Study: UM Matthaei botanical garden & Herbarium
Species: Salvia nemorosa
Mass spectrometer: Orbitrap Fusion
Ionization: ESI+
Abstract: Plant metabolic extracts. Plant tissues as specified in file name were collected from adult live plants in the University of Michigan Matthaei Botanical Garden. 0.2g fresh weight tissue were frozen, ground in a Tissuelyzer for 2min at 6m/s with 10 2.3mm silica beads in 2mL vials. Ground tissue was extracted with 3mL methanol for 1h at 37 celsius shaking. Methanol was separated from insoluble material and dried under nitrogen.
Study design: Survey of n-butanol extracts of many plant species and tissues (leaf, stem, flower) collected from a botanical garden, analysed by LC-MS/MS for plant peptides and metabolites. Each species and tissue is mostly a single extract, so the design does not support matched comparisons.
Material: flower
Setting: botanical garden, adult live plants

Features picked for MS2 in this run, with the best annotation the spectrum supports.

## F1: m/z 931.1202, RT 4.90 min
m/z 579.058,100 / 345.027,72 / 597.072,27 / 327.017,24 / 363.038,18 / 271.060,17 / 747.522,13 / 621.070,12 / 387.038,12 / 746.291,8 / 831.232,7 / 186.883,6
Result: Unassigned.

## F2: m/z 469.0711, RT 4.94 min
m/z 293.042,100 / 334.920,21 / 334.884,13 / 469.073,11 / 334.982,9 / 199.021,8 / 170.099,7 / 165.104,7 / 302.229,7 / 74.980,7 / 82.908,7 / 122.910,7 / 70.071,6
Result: No annotation.

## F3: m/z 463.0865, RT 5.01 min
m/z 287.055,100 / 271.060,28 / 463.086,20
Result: Composition C21H19O12+; not identified further. Likely class: Flavonoids.
Annotated peaks: 271.060 C15H11O5+ | 287.055 C15H11O6+ | 463.086 C21H19O12+ precursor
Possible structures (probability): Scutellarein-7-glucuronide, O=C(O)C1OC(Oc2cc3oc(-c4ccc(O)cc4)cc(=O)c3c(O)c2O)C(O)C(O)C1O as [M+H]+, p=0.30 | O=C(O)C1OC(Oc2cc(O)c3c(=O)cc(-c4cccc(O)c4O)oc3c2)C(O)C(O)C1O as [M+H]+, p=0.09 | O=C(O)C1OC(Oc2cc3c(O)cc(O)cc3[o+]c2-c2ccc(O)c(O)c2)C(O)C(O)C1O as [M]+, p=0.09 | O=C(O)C1OC(Oc2c(-c3ccc(O)c(O)c3)oc3cccc(O)c3c2=O)C(O)C(O)C1O as [M+H]+, p=0.07 | Luteolin 7-glucuronide, O=C(O)C1OC(Oc2cc(O)c3c(=O)cc(-c4ccc(O)c(O)c4)oc3c2)C(O)C(O)C1O as [M+H]+, p=0.06 | not listed, p=0.39

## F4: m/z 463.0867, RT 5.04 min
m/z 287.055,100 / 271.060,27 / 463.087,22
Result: Composition C21H19O12+; not identified further.
Annotated peaks: 271.060 C15H11O5+ | 287.055 C15H11O6+ | 463.087 C21H19O12+ precursor

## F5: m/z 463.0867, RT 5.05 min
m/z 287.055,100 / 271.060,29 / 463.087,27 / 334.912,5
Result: Composition C21H19O12+; not identified further.
Annotated peaks: 271.060 C15H11O5+ | 287.055 C15H11O6+ | 463.087 C21H19O12+ precursor
Possible structures for C21H18O12 [M+H]+ (probability): Scutellarein-7-glucuronide, O=C(O)C1OC(Oc2cc3oc(-c4ccc(O)cc4)cc(=O)c3c(O)c2O)C(O)C(O)C1O, p=0.16 | O=C(O)C1OC(Oc2cc(O)c3c(=O)cc(-c4cccc(O)c4O)oc3c2)C(O)C(O)C1O, p=0.05 | O=C(O)C1OC(Oc2c(-c3ccc(O)c(O)c3)oc3cccc(O)c3c2=O)C(O)C(O)C1O, p=0.04 | not listed, p=0.75

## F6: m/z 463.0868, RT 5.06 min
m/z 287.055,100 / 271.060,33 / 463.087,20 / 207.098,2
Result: Composition C21H19O12+; not identified further. Likely class: Flavonoids.
Annotated peaks: 271.060 C15H11O5+ | 287.055 C15H11O6+ | 463.087 C21H19O12+ precursor
Possible structures for C21H18O12 [M+H]+ (probability): Scutellarein-7-glucuronide, O=C(O)C1OC(Oc2cc3oc(-c4ccc(O)cc4)cc(=O)c3c(O)c2O)C(O)C(O)C1O, p=0.16 | O=C(O)C1OC(Oc2cc(O)c3c(=O)cc(-c4cccc(O)c4O)oc3c2)C(O)C(O)C1O, p=0.05 | O=C(O)C1OC(Oc2c(-c3ccc(O)c(O)c3)oc3cccc(O)c3c2=O)C(O)C(O)C1O, p=0.04 | O=C(O)C1OC(OOc2cc3oc(-c4ccccc4)cc(=O)c3c(O)c2O)C(O)C(O)C1O, p=0.04 | O=C(O)C1OC(O)(Oc2cc3oc(-c4ccccc4)cc(=O)c3c(O)c2O)C(O)C(O)C1O, p=0.03 | not listed, p=0.68

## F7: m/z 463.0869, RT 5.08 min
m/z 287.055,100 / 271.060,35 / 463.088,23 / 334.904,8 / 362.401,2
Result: Composition C21H19O12+; not identified further.
Annotated peaks: 271.060 C15H11O5+ | 287.055 C15H11O6+ | 463.088 C21H19O12+ precursor

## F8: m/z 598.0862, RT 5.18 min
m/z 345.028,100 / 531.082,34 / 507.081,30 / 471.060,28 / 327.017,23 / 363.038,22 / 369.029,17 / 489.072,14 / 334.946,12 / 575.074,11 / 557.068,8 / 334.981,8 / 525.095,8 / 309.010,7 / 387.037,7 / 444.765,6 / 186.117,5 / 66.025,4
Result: No confident match or formula.

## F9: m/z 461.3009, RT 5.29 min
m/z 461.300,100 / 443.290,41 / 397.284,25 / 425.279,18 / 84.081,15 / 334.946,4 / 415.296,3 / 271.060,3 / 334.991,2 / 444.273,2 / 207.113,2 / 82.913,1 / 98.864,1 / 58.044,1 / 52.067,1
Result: C26H41N2O5+ fits the precursor and fragments; [M+H]+ of C26H40N2O5. Structure not assigned.
Annotated peaks: 84.081 C5H10N+ | 397.284 C25H37N2O2+ | 415.296 C25H39N2O3+ | 425.279 C26H37N2O3+ | 443.290 C26H39N2O4+ | 444.273 C26H38NO5+ | 461.300 C26H41N2O5+ precursor

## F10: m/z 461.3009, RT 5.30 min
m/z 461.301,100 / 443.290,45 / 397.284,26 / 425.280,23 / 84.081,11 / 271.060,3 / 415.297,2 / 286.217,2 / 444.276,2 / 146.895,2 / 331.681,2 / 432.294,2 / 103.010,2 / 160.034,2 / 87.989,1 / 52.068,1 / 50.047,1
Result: Formula only (level 4): C26H40N2O5, [M+H]+.
Annotated peaks: 84.081 C5H10N+ | 286.217 C19H28NO+ | 397.284 C25H37N2O2+ | 415.297 C25H39N2O3+ | 425.280 C26H37N2O3+ | 443.290 C26H39N2O4+ | 444.276 C26H38NO5+ | 461.301 C26H41N2O5+ precursor

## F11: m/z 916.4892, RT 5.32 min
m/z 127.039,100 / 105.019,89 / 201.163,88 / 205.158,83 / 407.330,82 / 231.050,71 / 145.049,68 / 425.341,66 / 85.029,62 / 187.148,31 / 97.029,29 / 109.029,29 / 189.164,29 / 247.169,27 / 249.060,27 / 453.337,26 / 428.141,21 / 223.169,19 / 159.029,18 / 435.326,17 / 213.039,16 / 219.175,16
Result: Composition C45H74NO18+; not identified further.
Annotated peaks: 85.029 C4H5O2+ | 97.029 C5H5O2+ | 105.019 C3H5O4+ | 109.029 C6H5O2+ | 127.039 C6H7O3+ | 145.049 C6H9O4+ | 159.029 C6H7O5+ | 187.148 C14H19+ | 189.164 C14H21+ | 201.163 C15H21+ | 205.158 C14H21O+ | 213.039 C9H9O6+ | 219.175 C15H23O+ | 223.169 C14H23O2+ | 231.050 C9H11O7+ | 247.169 C16H23O2+ | 249.060 C9H13O8+ | 407.330 C29H43O+ | 425.341 C29H45O2+ | 428.141 C15H26NO13+ | 435.326 C30H43O2+ | 453.337 C30H45O3+

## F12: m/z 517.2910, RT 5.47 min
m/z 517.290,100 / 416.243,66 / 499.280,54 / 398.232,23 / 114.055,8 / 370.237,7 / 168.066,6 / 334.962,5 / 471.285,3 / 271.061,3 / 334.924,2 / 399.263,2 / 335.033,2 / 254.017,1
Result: Ion C28H41N2O7+; neutral C28H40N2O7, RDBE 10; structure open.
Annotated peaks: 114.055 C5H8NO2+ | 168.066 C8H10NO3+ | 271.061 C15H11O5+ | 370.237 C23H32NO3+ | 398.232 C24H32NO4+ | 416.243 C24H34NO5+ | 471.285 C27H39N2O5+ | 499.280 C28H39N2O6+ | 517.290 C28H41N2O7+ precursor

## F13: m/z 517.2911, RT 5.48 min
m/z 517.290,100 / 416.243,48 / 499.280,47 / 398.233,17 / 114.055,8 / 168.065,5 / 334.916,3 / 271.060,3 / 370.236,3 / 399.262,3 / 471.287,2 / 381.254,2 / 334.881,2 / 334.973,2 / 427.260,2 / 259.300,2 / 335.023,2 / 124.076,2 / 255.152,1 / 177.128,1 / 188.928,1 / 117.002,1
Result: Ion C28H41N2O7+; neutral C28H40N2O7, RDBE 10; structure open.
Annotated peaks: 114.055 C5H8NO2+ | 168.065 C8H10NO3+ | 271.060 C15H11O5+ | 370.236 C23H32NO3+ | 381.254 C24H33N2O2+ | 398.233 C24H32NO4+ | 416.243 C24H34NO5+ | 471.287 C27H39N2O5+ | 499.280 C28H39N2O6+ | 517.290 C28H41N2O7+ precursor

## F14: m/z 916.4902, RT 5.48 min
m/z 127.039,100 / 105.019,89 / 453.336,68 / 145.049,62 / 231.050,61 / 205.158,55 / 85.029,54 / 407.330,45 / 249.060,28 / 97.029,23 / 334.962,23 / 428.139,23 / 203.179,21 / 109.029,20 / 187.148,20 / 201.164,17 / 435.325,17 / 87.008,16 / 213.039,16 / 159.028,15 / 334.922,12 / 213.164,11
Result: Composition C45H74NO18+; not identified further.
Annotated peaks: 85.029 C4H5O2+ | 87.008 C3H3O3+ | 97.029 C5H5O2+ | 105.019 C3H5O4+ | 109.029 C6H5O2+ | 127.039 C6H7O3+ | 145.049 C6H9O4+ | 159.028 C6H7O5+ | 187.148 C14H19+ | 201.164 C15H21+ | 203.179 C15H23+ | 205.158 C14H21O+ | 213.039 C9H9O6+ | 213.164 C16H21+ | 231.050 C9H11O7+ | 249.060 C9H13O8+ | 334.962 C5H5NO16+• | 407.330 C29H43O+ | 428.139 C15H26NO13+ | 435.325 C30H43O2+ | 453.336 C30H45O3+

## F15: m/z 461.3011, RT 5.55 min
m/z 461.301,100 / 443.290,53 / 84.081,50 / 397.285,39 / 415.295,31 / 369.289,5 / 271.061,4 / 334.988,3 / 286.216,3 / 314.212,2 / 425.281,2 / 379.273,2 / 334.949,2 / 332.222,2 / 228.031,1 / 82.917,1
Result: Formula only (level 4): C26H40N2O5, [M+H]+.
Annotated peaks: 84.081 C5H10N+ | 286.216 C19H28NO+ | 314.212 C20H28NO2+ | 369.289 C24H37N2O+ | 397.285 C25H37N2O2+ | 415.295 C25H39N2O3+ | 443.290 C26H39N2O4+ | 461.301 C26H41N2O5+ precursor

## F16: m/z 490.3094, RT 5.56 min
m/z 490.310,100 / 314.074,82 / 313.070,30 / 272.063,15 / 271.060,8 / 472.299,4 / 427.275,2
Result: Not annotated.

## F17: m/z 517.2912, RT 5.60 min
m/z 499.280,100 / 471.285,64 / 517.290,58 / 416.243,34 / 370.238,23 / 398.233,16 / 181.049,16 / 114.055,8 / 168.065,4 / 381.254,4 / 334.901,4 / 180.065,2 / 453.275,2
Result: Best formula C28H40N2O7 as [M+H]+; not identified further.
Annotated peaks: 114.055 C5H8NO2+ | 168.065 C8H10NO3+ | 181.049 C9H9O4+ | 370.238 C23H32NO3+ | 398.233 C24H32NO4+ | 416.243 C24H34NO5+ | 471.285 C27H39N2O5+ | 499.280 C28H39N2O6+ | 517.290 C28H41N2O7+ precursor

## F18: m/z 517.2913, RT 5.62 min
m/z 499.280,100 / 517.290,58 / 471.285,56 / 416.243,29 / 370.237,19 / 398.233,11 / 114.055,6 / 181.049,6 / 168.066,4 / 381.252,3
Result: Best formula C28H40N2O7 as [M+H]+; not identified further.
Annotated peaks: 114.055 C5H8NO2+ | 181.049 C9H9O4+ | 370.237 C23H32NO3+ | 398.233 C24H32NO4+ | 416.243 C24H34NO5+ | 471.285 C27H39N2O5+ | 499.280 C28H39N2O6+ | 517.290 C28H41N2O7+ precursor

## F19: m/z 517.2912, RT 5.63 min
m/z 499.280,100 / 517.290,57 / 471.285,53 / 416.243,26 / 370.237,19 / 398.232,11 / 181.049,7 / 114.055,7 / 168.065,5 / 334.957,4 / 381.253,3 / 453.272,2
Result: Level 4: C28H40N2O7 | [M+H]+.
Annotated peaks: 114.055 C5H8NO2+ | 168.065 C8H10NO3+ | 181.049 C9H9O4+ | 370.237 C23H32NO3+ | 398.232 C24H32NO4+ | 416.243 C24H34NO5+ | 471.285 C27H39N2O5+ | 499.280 C28H39N2O6+ | 517.290 C28H41N2O7+ precursor

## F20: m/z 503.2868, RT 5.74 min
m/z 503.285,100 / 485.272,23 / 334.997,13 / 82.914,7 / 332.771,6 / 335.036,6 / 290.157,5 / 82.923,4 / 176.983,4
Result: Unknown.

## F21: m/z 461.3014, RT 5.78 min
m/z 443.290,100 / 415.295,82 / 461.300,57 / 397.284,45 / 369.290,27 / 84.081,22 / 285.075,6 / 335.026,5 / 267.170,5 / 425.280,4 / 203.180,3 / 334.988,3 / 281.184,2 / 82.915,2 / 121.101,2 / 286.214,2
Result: Level 4: C26H40N2O5 | [M+H]+.
Annotated peaks: 84.081 C5H10N+ | 267.170 C14H23N2O3+ | 369.290 C24H37N2O+ | 397.284 C25H37N2O2+ | 415.295 C25H39N2O3+ | 443.290 C26H39N2O4+ | 461.300 C26H41N2O5+ precursor

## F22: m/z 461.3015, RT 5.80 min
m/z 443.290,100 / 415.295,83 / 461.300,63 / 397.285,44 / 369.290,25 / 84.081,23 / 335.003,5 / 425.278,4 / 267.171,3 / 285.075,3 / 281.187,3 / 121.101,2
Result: C26H41N2O5+ fits the precursor and fragments; [M+H]+ of C26H40N2O5. Structure not assigned.
Annotated peaks: 84.081 C5H10N+ | 369.290 C24H37N2O+ | 397.285 C25H37N2O2+ | 415.295 C25H39N2O3+ | 425.278 C26H37N2O3+ | 443.290 C26H39N2O4+ | 461.300 C26H41N2O5+ precursor

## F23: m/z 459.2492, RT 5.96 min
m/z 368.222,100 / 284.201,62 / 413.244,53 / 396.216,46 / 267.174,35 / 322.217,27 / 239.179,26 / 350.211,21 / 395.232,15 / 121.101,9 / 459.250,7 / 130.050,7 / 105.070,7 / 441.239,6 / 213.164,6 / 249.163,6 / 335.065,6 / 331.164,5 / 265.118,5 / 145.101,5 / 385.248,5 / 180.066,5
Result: Best ion formula, uncertain: C25H35N2O6+.
Annotated peaks: 105.070 C8H9+ | 121.101 C9H13+ | 130.050 C5H8NO3+ | 145.101 C11H13+ | 180.066 C9H10NO3+ | 213.164 C16H21+ | 239.179 C18H23+ | 249.163 C19H21+ | 265.118 C13H17N2O4+ | 267.174 C19H23O+ | 284.201 C19H26NO+ | 322.217 C22H28NO+ | 331.164 C18H23N2O4+ | 350.211 C23H28NO2+ | 368.222 C23H30NO3+ | 385.248 C23H33N2O3+ | 395.232 C24H31N2O3+ | 396.216 C24H30NO4+ | 413.244 C24H33N2O4+ | 441.239 C25H33N2O5+ | 459.250 C25H35N2O6+ precursor

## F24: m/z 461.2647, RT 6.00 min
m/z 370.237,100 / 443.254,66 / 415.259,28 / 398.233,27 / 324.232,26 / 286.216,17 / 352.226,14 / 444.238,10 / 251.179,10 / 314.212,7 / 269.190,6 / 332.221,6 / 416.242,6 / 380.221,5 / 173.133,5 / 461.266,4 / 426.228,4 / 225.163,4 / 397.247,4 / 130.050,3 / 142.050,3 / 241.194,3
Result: Likely formula C25H36N2O6 ([M+H]+, ion C25H37N2O6+).
Annotated peaks: 173.133 C13H17+ | 225.163 C17H21+ | 251.179 C19H23+ | 269.190 C19H25O+ | 286.216 C19H28NO+ | 314.212 C20H28NO2+ | 324.232 C22H30NO+ | 332.221 C20H30NO3+ | 352.226 C23H30NO2+ | 370.237 C23H32NO3+ | 380.221 C24H30NO3+ | 398.233 C24H32NO4+ | 415.259 C24H35N2O4+ | 416.242 C24H34NO5+ | 426.228 C25H32NO5+ | 443.254 C25H35N2O5+ | 444.238 C25H34NO6+ | 461.266 C25H37N2O6+ precursor
Possible structures for C25H36N2O6 [M+H]+ (probability): CC1(C(=O)O)CCCC2(C)C1CCC1(C)C3=C(CCC12)CN(C(CCC(N)=O)C(=O)O)C3=O (in silico), p=0.09 | CC1(C(=O)O)CCCC2(C)C1CCC1(C)C3=C(CCC12)C(=O)N(C(CCC(N)=O)C(=O)O)C3 (in silico), p=0.05 | not listed, p=0.86

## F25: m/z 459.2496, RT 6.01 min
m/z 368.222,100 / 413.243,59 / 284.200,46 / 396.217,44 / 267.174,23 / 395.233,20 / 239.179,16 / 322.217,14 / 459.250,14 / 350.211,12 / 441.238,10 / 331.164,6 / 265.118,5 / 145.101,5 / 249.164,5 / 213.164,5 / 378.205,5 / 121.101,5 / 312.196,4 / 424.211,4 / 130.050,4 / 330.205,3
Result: Best ion formula, uncertain: C25H35N2O6+.
Annotated peaks: 121.101 C9H13+ | 145.101 C11H13+ | 213.164 C16H21+ | 239.179 C18H23+ | 249.164 C19H21+ | 265.118 C13H17N2O4+ | 267.174 C19H23O+ | 284.200 C19H26NO+ | 312.196 C20H26NO2+ | 322.217 C22H28NO+ | 331.164 C18H23N2O4+ | 350.211 C23H28NO2+ | 368.222 C23H30NO3+ | 378.205 C24H28NO3+ | 395.233 C24H31N2O3+ | 396.217 C24H30NO4+ | 413.243 C24H33N2O4+ | 441.238 C25H33N2O5+ | 459.250 C25H35N2O6+ precursor
